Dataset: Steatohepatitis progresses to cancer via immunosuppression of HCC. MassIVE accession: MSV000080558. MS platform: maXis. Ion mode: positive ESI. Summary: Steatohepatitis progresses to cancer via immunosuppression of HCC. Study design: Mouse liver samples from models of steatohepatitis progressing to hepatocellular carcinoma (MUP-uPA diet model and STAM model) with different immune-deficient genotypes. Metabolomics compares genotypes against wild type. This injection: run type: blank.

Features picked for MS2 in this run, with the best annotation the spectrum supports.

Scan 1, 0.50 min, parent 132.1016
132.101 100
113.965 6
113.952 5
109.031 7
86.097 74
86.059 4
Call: Peaks explained: 86.097 C5H12N+, 86.059 C4H8NO+. C6H14NO2+; most likely C6H13NO2 as [M+H]+. No structure assigned. Class: Carboxylic acids and derivatives. Estimated probability 0.97.
Candidates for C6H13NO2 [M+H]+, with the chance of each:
- Leucine, CC(C)CC(N)C(=O)O, p=9%
- Isoleucine, CCC(C)C(N)C(=O)O, p=3%
- not listed, p=88%

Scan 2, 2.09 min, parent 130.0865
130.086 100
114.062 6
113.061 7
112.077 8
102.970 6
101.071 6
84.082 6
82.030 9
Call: C6H12NO2+; most likely C6H11NO2 as [M+H]+. No structure assigned. Estimated probability 0.95.
Candidates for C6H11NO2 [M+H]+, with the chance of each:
- Nipecotic acid, O=C(O)C1CCCNC1, p=27%
- 3-formylpentanamide, CCC(C=O)CC(N)=O, p=5%
- N-ethenyl-2-hydroxy-2-methylpropanamide, C=CNC(=O)C(C)(C)O, p=5%
- not listed, p=63%

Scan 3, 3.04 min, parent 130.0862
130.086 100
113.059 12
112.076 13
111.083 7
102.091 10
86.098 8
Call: The ion is C6H12NO2+. Estimated probability 0.99.

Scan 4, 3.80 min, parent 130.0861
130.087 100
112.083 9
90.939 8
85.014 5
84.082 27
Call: C6H12NO2+; most likely C6H11NO2 as [M+H]+. No structure assigned. Class: Carboxylic acids and derivatives. Estimated probability 0.93.
Candidates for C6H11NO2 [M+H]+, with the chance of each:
- N-Methyl-L-proline, CN1CCCC1C(=O)O, p=18%
- not listed, p=82%

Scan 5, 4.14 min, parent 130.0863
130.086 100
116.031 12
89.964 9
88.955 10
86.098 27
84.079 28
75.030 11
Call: Fragments: 86.098 C5H12N+, 84.079 C5H10N+. The ion is C6H12NO2+. Estimated probability 0.97.

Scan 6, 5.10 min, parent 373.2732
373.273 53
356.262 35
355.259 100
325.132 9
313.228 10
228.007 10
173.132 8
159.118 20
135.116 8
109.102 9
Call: The ion is C24H37O3+. Estimated probability 0.95.

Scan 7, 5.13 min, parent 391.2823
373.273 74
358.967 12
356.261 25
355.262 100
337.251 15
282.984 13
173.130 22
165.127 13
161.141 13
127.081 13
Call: The ion is C24H39O4+. Estimated probability 0.91.

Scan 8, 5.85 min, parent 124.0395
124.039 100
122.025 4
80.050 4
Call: C6H6NO2+; most likely C6H5NO2 as [M+H]+. No structure assigned. Estimated probability 0.97.
Candidates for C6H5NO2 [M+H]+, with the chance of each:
- nicotinic acid, O=C(O)c1cccnc1, p=11%
- Isonicotinic acid, O=C(O)c1ccncc1, p=4%
- not listed, p=85%

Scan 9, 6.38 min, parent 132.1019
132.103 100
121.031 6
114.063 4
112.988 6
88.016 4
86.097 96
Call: C6H14NO2+; most likely C6H13NO2 as [M+H]+. No structure assigned. Class: Carboxylic acids and derivatives. Estimated probability 0.93.
Candidates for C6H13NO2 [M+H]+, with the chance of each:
- Isoleucine, CCC(C)C(N)C(=O)O, p=26%
- Leucine, CC(C)CC(N)C(=O)O, p=5%
- not listed, p=69%

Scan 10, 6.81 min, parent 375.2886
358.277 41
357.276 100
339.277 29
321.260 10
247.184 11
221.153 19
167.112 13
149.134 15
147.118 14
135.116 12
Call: Fragments: 357.276 C24H37O2+, 221.153 C14H21O2+, 147.118 C11H15+, 135.116 C10H15+. The ion is C24H39O3+. Class: Steroids and steroid derivatives. Estimated probability 0.99.

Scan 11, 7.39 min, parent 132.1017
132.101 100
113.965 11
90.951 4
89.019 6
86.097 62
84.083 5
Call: C6H14NO2+; most likely C6H13NO2 as [M+H]+. No structure assigned. Class: Carboxylic acids and derivatives. Estimated probability 0.90.
Candidates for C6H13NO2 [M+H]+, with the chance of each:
- Isoleucine, CCC(C)C(N)C(=O)O, p=26%
- Leucine, CC(C)CC(N)C(=O)O, p=5%
- not listed, p=69%

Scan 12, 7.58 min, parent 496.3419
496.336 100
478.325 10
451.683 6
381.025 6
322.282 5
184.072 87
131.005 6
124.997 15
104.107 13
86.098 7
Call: Peaks explained: 478.325 C24H49NO6P+, 184.072 C5H15NO4P+, 104.107 C5H14NO+. lysophosphatidylcholine; LPC 16:0; C24H50NO7P; [M+H]+.

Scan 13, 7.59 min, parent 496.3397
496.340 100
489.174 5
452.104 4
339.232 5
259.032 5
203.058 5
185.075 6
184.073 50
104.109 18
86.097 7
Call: The ion is C24H51NO7P+. Class: Glycerophospholipids. Estimated probability 1.00.

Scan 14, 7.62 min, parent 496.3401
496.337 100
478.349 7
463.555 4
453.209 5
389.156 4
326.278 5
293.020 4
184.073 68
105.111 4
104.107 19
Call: Fragments are those of a lysophosphatidylcholine. Mass fits LPC 16:0, C24H50NO7P, as [M+H]+.

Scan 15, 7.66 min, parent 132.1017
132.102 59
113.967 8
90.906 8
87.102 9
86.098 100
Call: C6H14NO2+; most likely C6H13NO2 as [M+H]+. No structure assigned. Class: Carboxylic acids and derivatives. Estimated probability 0.98.
Candidates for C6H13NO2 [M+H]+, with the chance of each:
- 2-(propylamino)propanoic acid, CCCNC(C)C(=O)O, p=7%
- Leucine, CC(C)CC(N)C(=O)O, p=7%
- not listed, p=86%

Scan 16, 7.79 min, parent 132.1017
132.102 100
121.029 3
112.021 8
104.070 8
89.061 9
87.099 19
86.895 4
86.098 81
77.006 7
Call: C6H14NO2+; most likely C6H13NO2 as [M+H]+. No structure assigned. Class: Carboxylic acids and derivatives. Estimated probability 0.99.
Candidates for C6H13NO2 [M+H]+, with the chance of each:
- Leucine, CC(C)CC(N)C(=O)O, p=26%
- Isoleucine, CCC(C)C(N)C(=O)O, p=3%
- not listed, p=71%

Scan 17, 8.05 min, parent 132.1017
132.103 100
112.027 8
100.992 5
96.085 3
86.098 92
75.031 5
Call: C6H14NO2+; most likely C6H13NO2 as [M+H]+. No structure assigned. Class: Carboxylic acids and derivatives. Estimated probability 0.95.
Candidates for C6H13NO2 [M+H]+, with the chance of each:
- Isoleucine, CCC(C)C(N)C(=O)O, p=26%
- Leucine, CC(C)CC(N)C(=O)O, p=6%
- not listed, p=68%

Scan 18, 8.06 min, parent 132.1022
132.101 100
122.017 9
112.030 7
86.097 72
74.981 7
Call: C6H14NO2+; most likely C6H13NO2 as [M+H]+. No structure assigned. Class: Carboxylic acids and derivatives. Estimated probability 0.94.
Candidates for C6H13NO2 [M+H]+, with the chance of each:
- Isoleucine, CCC(C)C(N)C(=O)O, p=26%
- Leucine, CC(C)CC(N)C(=O)O, p=5%
- not listed, p=69%

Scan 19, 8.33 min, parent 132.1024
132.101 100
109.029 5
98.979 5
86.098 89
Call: C6H14NO2+; most likely C6H13NO2 as [M+H]+. No structure assigned. Class: Carboxylic acids and derivatives. Estimated probability 0.91.
Candidates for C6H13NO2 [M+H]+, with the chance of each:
- Isoleucine, CCC(C)C(N)C(=O)O, p=26%
- Leucine, CC(C)CC(N)C(=O)O, p=6%
- not listed, p=68%

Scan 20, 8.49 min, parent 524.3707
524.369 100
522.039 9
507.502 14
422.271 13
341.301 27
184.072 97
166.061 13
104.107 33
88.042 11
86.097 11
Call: LPC 18:0, C26H54NO7P, [M+H]+; lysophosphatidylcholine by its class-specific fragments.

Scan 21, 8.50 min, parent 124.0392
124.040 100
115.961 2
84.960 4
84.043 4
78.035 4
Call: C6H6NO2+; most likely C6H5NO2 as [M+H]+. No structure assigned. Estimated probability 0.96.
Candidates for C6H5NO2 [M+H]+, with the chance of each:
- Picolinic acid, O=C(O)c1ccccn1, p=49%
- not listed, p=51%

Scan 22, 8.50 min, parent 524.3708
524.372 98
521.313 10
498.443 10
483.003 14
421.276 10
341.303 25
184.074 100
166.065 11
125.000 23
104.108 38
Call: Fragment formulas: 341.303 C21H41O3+, 166.065 C12H8N+, 125.000 C2H6O4P+, 104.108 C5H14NO+. Lipid: LPC 18:0 (C26H54NO7P, [M+H]+).

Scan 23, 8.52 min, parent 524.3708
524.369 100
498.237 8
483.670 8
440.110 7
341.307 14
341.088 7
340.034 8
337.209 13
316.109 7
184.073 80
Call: The ion is C26H55NO7P+. Class: Glycerophospholipids. Estimated probability 0.94.

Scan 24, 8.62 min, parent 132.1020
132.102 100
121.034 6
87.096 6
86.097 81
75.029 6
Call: C6H14NO2+; most likely C6H13NO2 as [M+H]+. No structure assigned. Class: Carboxylic acids and derivatives. Estimated probability 0.98.
Candidates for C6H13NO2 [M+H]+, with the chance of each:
- 2-(propylamino)propanoic acid, CCCNC(C)C(=O)O, p=7%
- Leucine, CC(C)CC(N)C(=O)O, p=7%
- not listed, p=86%

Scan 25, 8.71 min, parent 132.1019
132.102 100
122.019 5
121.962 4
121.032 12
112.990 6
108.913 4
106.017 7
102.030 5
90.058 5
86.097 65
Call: C6H14NO2+; most likely C6H13NO2 as [M+H]+. No structure assigned. Class: Carboxylic acids and derivatives. Estimated probability 0.98.
Candidates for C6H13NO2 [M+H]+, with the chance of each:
- Isoleucine, CCC(C)C(N)C(=O)O, p=14%
- Leucine, CC(C)CC(N)C(=O)O, p=5%
- 2-(propylamino)propanoic acid, CCCNC(C)C(=O)O, p=4%
- not listed, p=77%

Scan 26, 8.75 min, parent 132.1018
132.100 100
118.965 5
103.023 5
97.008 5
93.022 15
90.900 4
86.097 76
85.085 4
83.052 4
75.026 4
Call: C6H14NO2+; most likely C6H13NO2 as [M+H]+. No structure assigned. Class: Carboxylic acids and derivatives. Estimated probability 0.99.
Candidates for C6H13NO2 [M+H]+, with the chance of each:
- Leucine, CC(C)CC(N)C(=O)O, p=26%
- butylaminomethyl formate, CCCCNCOC=O, p=4%
- Isoleucine, CCC(C)C(N)C(=O)O, p=3%
- not listed, p=67%

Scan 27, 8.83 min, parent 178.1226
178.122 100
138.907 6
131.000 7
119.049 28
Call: The ion is C11H16NO+. Estimated probability 0.97.

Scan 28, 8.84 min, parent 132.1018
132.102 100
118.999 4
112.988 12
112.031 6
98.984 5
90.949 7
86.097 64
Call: C6H14NO2+; most likely C6H13NO2 as [M+H]+. No structure assigned. Class: Carboxylic acids and derivatives. Estimated probability 0.97.
Candidates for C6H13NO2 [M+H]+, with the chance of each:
- Isoleucine, CCC(C)C(N)C(=O)O, p=15%
- Leucine, CC(C)CC(N)C(=O)O, p=5%
- not listed, p=80%

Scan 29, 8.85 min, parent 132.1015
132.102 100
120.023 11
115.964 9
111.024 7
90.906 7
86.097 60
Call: C6H14NO2+; most likely C6H13NO2 as [M+H]+. No structure assigned. Class: Carboxylic acids and derivatives. Estimated probability 0.98.
Candidates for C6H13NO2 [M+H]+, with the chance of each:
- Leucine, CC(C)CC(N)C(=O)O, p=9%
- Isoleucine, CCC(C)C(N)C(=O)O, p=4%
- not listed, p=87%

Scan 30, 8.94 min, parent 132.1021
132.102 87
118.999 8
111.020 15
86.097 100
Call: C6H14NO2+; most likely C6H13NO2 as [M+H]+. No structure assigned. Class: Carboxylic acids and derivatives. Estimated probability 0.94.
Candidates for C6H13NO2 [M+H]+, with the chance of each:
- Isoleucine, CCC(C)C(N)C(=O)O, p=26%
- Leucine, CC(C)CC(N)C(=O)O, p=5%
- not listed, p=69%
